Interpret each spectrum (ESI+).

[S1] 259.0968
161.059	13	C10H9O2+
189.055	30	C11H9O3+
201.055	35	C12H9O3+
202.028	14
205.050	38	C11H9O4+
213.055	18	C13H9O3+
217.049	32
227.070	68	C14H11O3+
229.050	168	C13H9O4+
230.052	20
243.066	19	C14H11O4+
244.074	24	C14H12O4+•
257.246	14
259.098	999	C15H15O4+ precursor
ID: C15H15O4+; most likely C15H14O4 as [M+H]+. No structure assigned. Class: Coumarins and derivatives. Observed at 598 s.
Candidates for C15H14O4 [M+H]+, with the chance of each: Xanthoxyletin, COc1c2c(cc3oc(=O)ccc13)OC(C)(C)C=C2 0.24; 5-Methoxyseselin, COc1cc2c(c3oc(=O)ccc13)C=CC(C)(C)O2 0.07; not listed 0.69

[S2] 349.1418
109.099	43
119.086	42	C9H11+
123.079	108	C8H11O+
135.082	114
179.143	999	C12H19O+
180.151	82
193.156	44
259.041	43
293.208	167
311.078	73
331.264	71
339.178	54
347.294	59
349.140	978	C20H22NaO4+ precursor
ID: C20H22NaO4+; most likely C20H22O4 as [M+Na]+. No structure assigned. Another ion of the same compound would help confirm this. Observed at 598 s.

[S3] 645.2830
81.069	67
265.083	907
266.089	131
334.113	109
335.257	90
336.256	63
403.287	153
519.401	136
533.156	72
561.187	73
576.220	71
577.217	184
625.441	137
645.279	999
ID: No annotation. Observed at 602 s.

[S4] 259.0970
189.054	32	C11H9O3+
201.055	42	C12H9O3+
203.035	15	C11H7O4+
205.049	37	C11H9O4+
213.056	30
217.048	21
226.064	17
227.069	58	C14H11O3+
228.075	14
229.049	203	C13H9O4+
230.054	36
243.065	32	C14H11O4+
244.073	40	C14H12O4+•
259.097	999	C15H15O4+ precursor
ID: C15H15O4+; most likely C15H14O4 as [M+H]+. No structure assigned. Class: Coumarins and derivatives. Observed at 609 s.
Candidates for C15H14O4 [M+H]+, with the chance of each: Xanthoxyletin, COc1c2c(cc3oc(=O)ccc13)OC(C)(C)C=C2 0.24; 5-Methoxyseselin, COc1cc2c(c3oc(=O)ccc13)C=CC(C)(C)O2 0.07; not listed 0.69

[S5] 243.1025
117.068	66
131.049	554	C9H7O+
157.065	75	C11H9O+
159.042	117
173.061	83
175.039	235	C10H7O3+
179.143	75
187.042	121
189.056	603	C11H9O3+
201.055	402	C12H9O3+
203.070	121	C12H11O3+
213.058	69
219.082	100
243.103	999	C15H15O3+ precursor
ID: Ion formula C15H15O3+; adduct and structure open. Observed at 613 s.
Candidates, with the chance of each: Auraptenol, C=C(C)C(O)Cc1c(OC)ccc2ccc(=O)oc12 as [M+H-H2O]+ 0.19; Micromarin F, COc1ccc2ccc(=O)oc2c1CC=C(C)CO as [M+H-H2O]+ 0.10; Meranzin, COc1ccc2ccc(=O)oc2c1CC(O)C(C)(C)O as [M+H-2H2O]+ 0.04; not listed 0.67

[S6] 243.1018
128.063	90
131.051	208
159.041	118
172.054	75
173.062	87
187.034	181
188.046	76
189.055	945	C11H9O3+
200.079	84
201.055	165	C12H9O3+
210.073	111
212.079	72
215.071	103	C13H11O3+
243.101	999	C15H15O3+ precursor
ID: Ion formula C15H15O3+; adduct and structure open. Class: Coumarins and derivatives. Observed at 615 s.
Candidates, with the chance of each: Auraptenol, C=C(C)C(O)Cc1c(OC)ccc2ccc(=O)oc12 as [M+H-H2O]+ 0.14; Micromarin F, COc1ccc2ccc(=O)oc2c1CC=C(C)CO as [M+H-H2O]+ 0.08; Meranzin, COc1ccc2ccc(=O)oc2c1CC(O)C(C)(C)O as [M+H-2H2O]+ 0.04; Isomeranzin, COc1ccc2ccc(=O)oc2c1CC(=O)C(C)C as [M+H-H2O]+ 0.04; not listed 0.70

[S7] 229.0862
131.048	34	C9H7O+
142.079	20
147.043	23	C9H7O2+
155.086	22	C12H11+
159.044	35	C10H7O2+
175.039	180	C10H7O3+
185.058	35
187.039	81	C11H7O3+
187.074	24	C12H11O2+
201.056	27	C12H9O3+
201.090	23	C13H13O2+
213.054	96
214.061	75
229.086	999	C14H13O3+ precursor
ID: C14H13O3+; most likely C14H12O3 as [M+H]+. No structure assigned. Observed at 620 s.
Candidates for C14H12O3 [M+H]+, with the chance of each: Seselin, CC1(C)C=Cc2c(ccc3ccc(=O)oc23)O1 0.19; Xanthyletin, CC1(C)C=Cc2cc3ccc(=O)oc3cc2O1 0.11; not listed 0.70

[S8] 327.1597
203.034	40	C11H7O4+
211.073	57
213.055	42	C13H9O3+
217.051	47
239.070	255	C15H11O3+
241.051	126	C14H9O4+
253.087	71	C16H13O3+
255.067	84
259.096	61	C15H15O4+
271.097	157	C16H15O4+
272.096	44
285.113	173	C17H17O4+
297.112	233	C18H17O4+
327.159	999	C20H23O4+ precursor
ID: C20H23O4+; most likely C20H22O4 as [M+H]+. No structure assigned. Observed at 620 s.
Candidates for C20H22O4 [M+H]+, with the chance of each: Dentatin, C=CC(C)(C)c1c2c(c(OC)c3ccc(=O)oc13)C=CC(C)(C)O2 0.29; C=CC(C)(C)c1c(OC)c2c(c3ccc(=O)oc13)OC(C)(C)C=C2 0.17; not listed 0.54

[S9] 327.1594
203.034	59	C11H7O4+
211.074	40	C14H11O2+
213.055	61	C13H9O3+
217.051	44
229.051	35
239.070	213	C15H11O3+
241.050	107	C14H9O4+
253.084	45
255.064	60	C15H11O4+
259.095	60
271.096	235	C16H15O4+
285.111	103
297.113	183	C18H17O4+
327.159	999	C20H23O4+ precursor
ID: C20H23O4+; most likely C20H22O4 as [M+H]+. No structure assigned. Observed at 621 s.
Candidates for C20H22O4 [M+H]+, with the chance of each: Dentatin, C=CC(C)(C)c1c2c(c(OC)c3ccc(=O)oc13)C=CC(C)(C)O2 0.29; C=CC(C)(C)c1c(OC)c2c(c3ccc(=O)oc13)OC(C)(C)C=C2 0.17; not listed 0.54

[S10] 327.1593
155.085	57	C12H11+
203.035	89
211.075	94	C14H11O2+
225.088	56
227.069	55	C14H11O3+
239.071	279	C15H11O3+
241.048	134
253.088	60
255.068	117
259.097	101	C15H15O4+
271.097	240	C16H15O4+
285.111	233	C17H17O4+
297.111	220	C18H17O4+
327.160	999	C20H23O4+ precursor
ID: C20H23O4+; most likely C20H22O4 as [M+H]+. No structure assigned. Observed at 622 s.
Candidates for C20H22O4 [M+H]+, with the chance of each: Dentatin, C=CC(C)(C)c1c2c(c(OC)c3ccc(=O)oc13)C=CC(C)(C)O2 0.29; C=CC(C)(C)c1c(OC)c2c(c3ccc(=O)oc13)OC(C)(C)C=C2 0.17; not listed 0.54

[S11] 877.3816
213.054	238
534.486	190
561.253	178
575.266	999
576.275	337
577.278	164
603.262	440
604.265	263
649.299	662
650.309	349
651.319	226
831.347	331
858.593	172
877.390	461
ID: No confident match or formula. Observed at 644 s.

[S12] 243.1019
131.049	380	C9H7O+
134.059	40
145.065	54	C10H9O+
158.045	41
159.043	49	C10H7O2+
173.058	55
175.039	42	C10H7O3+
185.056	47
187.040	150	C11H7O3+
189.055	256	C11H9O3+
190.052	66
201.051	85
227.078	43
243.103	999	C15H15O3+ precursor
ID: Ion formula C15H15O3+; adduct and structure open. Class: Coumarins and derivatives. Observed at 647 s.
Candidates, with the chance of each: Auraptenol, C=C(C)C(O)Cc1c(OC)ccc2ccc(=O)oc12 as [M+H-H2O]+ 0.19; Meranzin, COc1ccc2ccc(=O)oc2c1CC(O)C(C)(C)O as [M+H-2H2O]+ 0.17; not listed 0.64

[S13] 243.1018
131.049	204	C9H7O+
159.045	83	C10H7O2+
169.063	48
173.059	98	C11H9O2+
175.041	68
185.053	73
187.042	107
189.055	581	C11H9O3+
201.055	250	C12H9O3+
201.143	49
210.070	70
213.092	56	C14H13O2+
228.083	50
243.102	999	C15H15O3+ precursor
ID: Ion formula C15H15O3+; adduct and structure open. Class: Coumarins and derivatives. Observed at 651 s.
Candidates, with the chance of each: Auraptenol, C=C(C)C(O)Cc1c(OC)ccc2ccc(=O)oc12 as [M+H-H2O]+ 0.22; Meranzin, COc1ccc2ccc(=O)oc2c1CC(O)C(C)(C)O as [M+H-2H2O]+ 0.04; Micromarin F, COc1ccc2ccc(=O)oc2c1CC=C(C)CO as [M+H-H2O]+ 0.03; not listed 0.71

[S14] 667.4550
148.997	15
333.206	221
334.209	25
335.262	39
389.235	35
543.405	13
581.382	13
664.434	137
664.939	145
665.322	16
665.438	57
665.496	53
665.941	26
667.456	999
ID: No annotation. Observed at 652 s.

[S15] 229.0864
131.048	26
147.044	29	C9H7O2+
159.044	36	C10H7O2+
175.040	117	C10H7O3+
176.043	26
185.060	37	C12H9O2+
187.040	48
187.076	33	C12H11O2+
201.053	17
211.073	24
213.055	61	C13H9O3+
214.062	52	C13H10O3+•
215.064	16
229.087	999	C14H13O3+ precursor
ID: C14H13O3+; most likely C14H12O3 as [M+H]+. No structure assigned. Observed at 654 s.
Candidates for C14H12O3 [M+H]+, with the chance of each: Seselin, CC1(C)C=Cc2c(ccc3ccc(=O)oc23)O1 0.19; Xanthyletin, CC1(C)C=Cc2cc3ccc(=O)oc3cc2O1 0.11; not listed 0.70

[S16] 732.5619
119.084	40
245.232	44
262.255	227
263.251	57
272.257	88
280.263	180	C18H34NO+
281.265	68
298.276	128
534.490	81	C34H64NO3+
552.500	333	C34H66NO4+
553.505	157
570.508	999	C34H68NO5+
571.516	391
572.518	112
ID: C40H78NO10+; most likely C40H77NO10 as [M+H]+. No structure assigned. Class: Sphingolipids. Observed at 660 s.

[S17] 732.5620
133.101	27
262.252	241
263.242	48
272.259	39
280.263	193	C18H34NO+
281.268	46
298.274	117	C18H36NO2+
534.487	53	C34H64NO3+
552.500	301	C34H66NO4+
553.500	154	C38H65O2+
554.514	36
570.509	999	C34H68NO5+
571.512	475
572.520	88
ID: C40H78NO10+; most likely C40H77NO10 as [M+H]+. No structure assigned. Observed at 661 s.

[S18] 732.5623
245.228	33
262.254	193
263.238	46
280.264	215	C18H34NO+
281.265	63
298.274	120	C18H36NO2+
316.285	45	C18H38NO3+
534.486	82
535.496	39
552.495	365
553.504	123
570.509	999	C34H68NO5+
571.514	322
572.520	49
ID: C40H78NO10+; most likely C40H77NO10 as [M+H]+. No structure assigned. Observed at 662 s.

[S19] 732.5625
262.253	120	C18H32N+
263.243	26
272.259	25
280.264	136	C18H34NO+
298.275	85	C18H36NO2+
534.488	63	C34H64NO3+
535.496	21
552.499	278	C34H66NO4+
553.501	97
554.508	24
570.510	999	C34H68NO5+
571.514	401
572.517	76
ID: C40H78NO10+; most likely C40H77NO10 as [M+H]+. No structure assigned. Class: Sphingolipids. Observed at 665 s.

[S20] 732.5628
262.254	130	C18H32N+
263.253	33
272.259	28
280.264	137	C18H34NO+
281.267	29
298.276	68
534.490	62	C34H64NO3+
552.500	285	C34H66NO4+
553.503	96
570.510	999	C34H68NO5+
571.512	441
572.518	79
ID: C40H78NO10+; most likely C40H77NO10 as [M+H]+. No structure assigned. Observed at 666 s.

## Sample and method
Organism: Citrus sinensis
MS platform: maXis 4G
Study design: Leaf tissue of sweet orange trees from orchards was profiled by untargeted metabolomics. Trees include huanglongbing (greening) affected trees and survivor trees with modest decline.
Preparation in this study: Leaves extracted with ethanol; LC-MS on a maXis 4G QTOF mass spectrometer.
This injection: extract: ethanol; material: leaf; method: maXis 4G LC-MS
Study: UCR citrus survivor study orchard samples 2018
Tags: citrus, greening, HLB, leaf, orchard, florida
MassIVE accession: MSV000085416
